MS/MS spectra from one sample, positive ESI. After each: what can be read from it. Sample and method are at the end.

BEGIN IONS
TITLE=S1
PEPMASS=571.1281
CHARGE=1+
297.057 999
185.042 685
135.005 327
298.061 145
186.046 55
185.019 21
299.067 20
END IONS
Ion formula C22H28NaO16+; adduct and structure open. (p = 0.98). Retention 33 s.
Peaks: m/z 135.005 C5H4NaO3+; m/z 185.042 C6H10NaO5+; m/z 297.057 C11H14NaO8+

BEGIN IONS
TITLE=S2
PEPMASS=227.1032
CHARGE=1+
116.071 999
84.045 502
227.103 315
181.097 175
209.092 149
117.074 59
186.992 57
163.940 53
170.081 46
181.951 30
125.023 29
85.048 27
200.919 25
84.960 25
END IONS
[M+H]+ of C10H14N2O4. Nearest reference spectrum PyroGlu-Pro, O=C1CCC(C(=O)N2CCCC2C(=O)O)N1; the fit is partial, so an isomer is as likely. (Carboxylic acids and derivatives). Retention 33 s.
Peaks: m/z 84.045 C4H6NO+; m/z 116.071 C5H10NO2+; m/z 181.097 C9H13N2O2+ (CH2O2 lost); m/z 209.092 C10H13N2O3+ (H2O lost); m/z 227.103 C10H15N2O4+ (precursor)

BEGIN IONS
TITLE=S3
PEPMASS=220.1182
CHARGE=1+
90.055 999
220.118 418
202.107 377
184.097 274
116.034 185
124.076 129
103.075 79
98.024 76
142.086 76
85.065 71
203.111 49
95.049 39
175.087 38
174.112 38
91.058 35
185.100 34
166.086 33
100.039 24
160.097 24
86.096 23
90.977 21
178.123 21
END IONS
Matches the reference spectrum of pantothenic acid. Formula C9H17NO5, ion [M+H]+, structure CC(C)(CO)C(O)C(=O)NCCC(=O)O. Stereochemistry is not determined. (Organic oxygen compounds / Organooxygen compounds). Retention 35 s.
Peaks: m/z 85.065 C5H9O+; m/z 86.096 C5H12N+; m/z 90.055 C3H8NO2+; m/z 95.049 C6H7O+; m/z 98.024 C4H4NO2+; m/z 100.039 C4H6NO2+; m/z 103.075 C5H11O2+; m/z 116.034 C4H6NO3+; m/z 124.076 C7H10NO+ (C2H8O4 lost); m/z 142.086 C7H12NO2+ (C2H6O3 lost); m/z 160.097 C7H14NO3+ (C2H4O2 lost); m/z 166.086 C9H12NO2+ (3 H2O lost); m/z 174.112 C8H16NO3+ (CH2O2 lost); m/z 184.097 C9H14NO3+ (2 H2O lost); m/z 202.107 C9H16NO4+ (H2O lost); m/z 220.118 C9H18NO5+ (precursor)

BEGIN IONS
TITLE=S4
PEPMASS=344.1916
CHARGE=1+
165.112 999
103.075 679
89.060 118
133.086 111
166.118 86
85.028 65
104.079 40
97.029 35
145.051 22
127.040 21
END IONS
C13H30NO9+; most likely C13H26O9 as [M+NH4]+. No structure assigned. Class: Organooxygen compounds. (p = 1.00). Retention 37 s.
Chance of each structure for C13H26O9 [M+NH4]+: COCCOCCOCCOC1OC(CO)C(O)C(O)C1O (in silico): 0.20; not listed: 0.80
Peaks: m/z 85.028 C4H5O2+; m/z 89.060 C4H9O2+; m/z 103.075 C5H11O2+; m/z 133.086 C6H13O3+; m/z 165.112 C7H17O4+

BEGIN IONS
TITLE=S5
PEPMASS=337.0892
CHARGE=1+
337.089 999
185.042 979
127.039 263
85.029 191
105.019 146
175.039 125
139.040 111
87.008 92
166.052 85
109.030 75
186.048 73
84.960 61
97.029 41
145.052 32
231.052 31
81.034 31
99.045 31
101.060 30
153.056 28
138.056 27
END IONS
C14H18NaO8+; most likely C14H18O8 as [M+Na]+. No structure assigned. (p = 0.95). Retention 41 s.
Peaks: m/z 85.029 C4H5O2+; m/z 87.008 C3H3O3+; m/z 97.029 C5H5O2+; m/z 105.019 C3H5O4+; m/z 127.039 C6H7O3+; m/z 175.039 C10H7O3+; m/z 185.042 C6H10NaO5+; m/z 337.089 C14H18NaO8+ (precursor)

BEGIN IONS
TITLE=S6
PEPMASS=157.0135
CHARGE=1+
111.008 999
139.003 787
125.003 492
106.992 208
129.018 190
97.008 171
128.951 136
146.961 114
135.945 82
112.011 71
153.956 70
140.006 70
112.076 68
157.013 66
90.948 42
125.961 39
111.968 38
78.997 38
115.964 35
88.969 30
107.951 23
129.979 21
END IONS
Ion formula C6H5O5+; adduct and structure open. (p = 1.00). Retention 42 s.
Chance of each structure: Citric acid, O=C(O)CC(O)(CC(=O)O)C(=O)O as [M+H-2H2O]+: 0.30; 2-(2,5-dioxofuran-3-yl)acetic acid, O=C(O)CC1=CC(=O)OC1=O as [M+H]+: 0.17; 2,6-dioxo-3H-pyran-5-carboxylic acid, O=C1CC=C(C(=O)O)C(=O)O1 as [M+H]+: 0.09; O=C1C=C(C(=O)O)CC(=O)O1 as [M+H]+: 0.08; 2-(3-hydroxy-5-oxofuran-2-ylidene)acetic acid, O=C(O)C=C1OC(=O)C=C1O as [M+H]+: 0.03; not listed: 0.33
Peaks: m/z 111.008 C5H3O3+ (CH2O2 lost); m/z 129.018 C5H5O4+ (CO lost); m/z 157.013 C6H5O5+ (precursor)

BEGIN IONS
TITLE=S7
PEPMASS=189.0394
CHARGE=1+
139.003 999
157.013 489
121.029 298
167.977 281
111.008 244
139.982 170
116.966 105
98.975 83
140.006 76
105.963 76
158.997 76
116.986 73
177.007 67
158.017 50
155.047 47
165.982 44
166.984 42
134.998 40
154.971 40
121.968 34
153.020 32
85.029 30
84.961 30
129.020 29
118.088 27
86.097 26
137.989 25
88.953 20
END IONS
C7H9O6+; most likely C7H8O6 as [M+H]+. No structure assigned. (p = 0.94). Retention 42 s.
Peaks: m/z 111.008 C5H3O3+ (C2H6O3 lost); m/z 157.013 C6H5O5+ (CH4O lost)

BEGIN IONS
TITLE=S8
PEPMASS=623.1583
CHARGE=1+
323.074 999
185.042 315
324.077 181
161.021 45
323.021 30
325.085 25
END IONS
Ion formula C26H32NaO16+; adduct and structure open. Class: Organooxygen compounds. (p = 0.99). Retention 44 s.
Peaks: m/z 161.021 C7H6NaO3+; m/z 185.042 C6H10NaO5+; m/z 323.074 C13H16NaO8+

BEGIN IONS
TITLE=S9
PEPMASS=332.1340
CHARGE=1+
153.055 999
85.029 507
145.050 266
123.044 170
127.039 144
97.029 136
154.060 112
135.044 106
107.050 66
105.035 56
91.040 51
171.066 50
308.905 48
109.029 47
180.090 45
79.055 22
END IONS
C14H22NO8+; most likely C14H18O8 as [M+NH4]+. No structure assigned. (p = 0.94). Retention 45 s.
Peaks: m/z 85.029 C4H5O2+; m/z 91.040 C3H7O3+; m/z 97.029 C5H5O2+; m/z 109.029 C6H5O2+; m/z 123.044 C7H7O2+; m/z 127.039 C6H7O3+; m/z 135.044 C8H7O2+; m/z 145.050 C6H9O4+; m/z 153.055 C8H9O3+; m/z 171.066 C8H11O4+

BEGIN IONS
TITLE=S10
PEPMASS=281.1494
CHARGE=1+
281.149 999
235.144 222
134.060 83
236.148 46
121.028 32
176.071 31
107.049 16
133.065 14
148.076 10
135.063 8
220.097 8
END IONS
Ion formula probably C14H21N2O4+. Class: Carboxylic acids and derivatives. (p = 0.90). Retention 45 s.
Chance of each structure for C14H20N2O4 [M+H]+: CCC(C)C(N=Cc1c(CO)cnc(C)c1O)C(=O)O: 0.17; Val-Tyr, CC(C)C(N)C(=O)NC(Cc1ccc(O)cc1)C(=O)O: 0.03; not listed: 0.80
Peaks: m/z 107.049 C7H7O+; m/z 121.028 C7H5O2+; m/z 133.065 C9H9O+; m/z 134.060 C8H8NO+; m/z 148.076 C9H10NO+; m/z 176.071 C10H10NO2+; m/z 235.144 C13H19N2O2+ (CH2O2 lost); m/z 281.149 C14H21N2O4+ (precursor)

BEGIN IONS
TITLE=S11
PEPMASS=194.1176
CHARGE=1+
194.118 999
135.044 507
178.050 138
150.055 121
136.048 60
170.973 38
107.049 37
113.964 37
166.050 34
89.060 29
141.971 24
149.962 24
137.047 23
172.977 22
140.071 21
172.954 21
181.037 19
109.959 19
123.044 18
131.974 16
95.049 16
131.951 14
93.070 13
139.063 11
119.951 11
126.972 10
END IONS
Ion formula C11H16NO2+; adduct and structure open. (p = 0.98). Retention 47 s.
Peaks: m/z 107.049 C7H7O+ (C4H9NO lost); m/z 135.044 C8H7O2+ (C3H9N lost); m/z 140.071 C7H10NO2+ (C4H6 lost); m/z 150.055 C8H8NO2+ (C3H8 lost); m/z 194.118 C11H16NO2+ (precursor)

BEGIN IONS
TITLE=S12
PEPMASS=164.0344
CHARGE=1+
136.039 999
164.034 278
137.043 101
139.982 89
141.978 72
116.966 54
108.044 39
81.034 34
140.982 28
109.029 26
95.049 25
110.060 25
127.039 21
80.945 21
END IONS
Ion formula C8H6NO3+; adduct and structure open. (p = 0.99). Retention 50 s.
Chance of each structure for C8H5NO3 [M+H]+: 6-hydroxy-1,3-benzoxazole-2-carbaldehyde, O=Cc1nc2ccc(O)cc2o1: 0.24; 5-hydroxy-1,3-benzoxazole-2-carbaldehyde, O=Cc1nc2cc(O)ccc2o1: 0.12; not listed: 0.64
Peaks: m/z 136.039 C7H6NO2+ (CO lost); m/z 164.034 C8H6NO3+ (precursor)

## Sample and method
Organism or sample type: Zea mays
Acquired on: Q-Exactive
Study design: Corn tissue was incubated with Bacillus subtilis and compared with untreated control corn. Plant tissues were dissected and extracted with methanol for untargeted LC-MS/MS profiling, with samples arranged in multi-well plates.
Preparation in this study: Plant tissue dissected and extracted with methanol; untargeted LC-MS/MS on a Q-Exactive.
Treatment: untreated control
Material: corn plant tissue
Extract: methanol
Project: Corn-Bacillus Interaction V
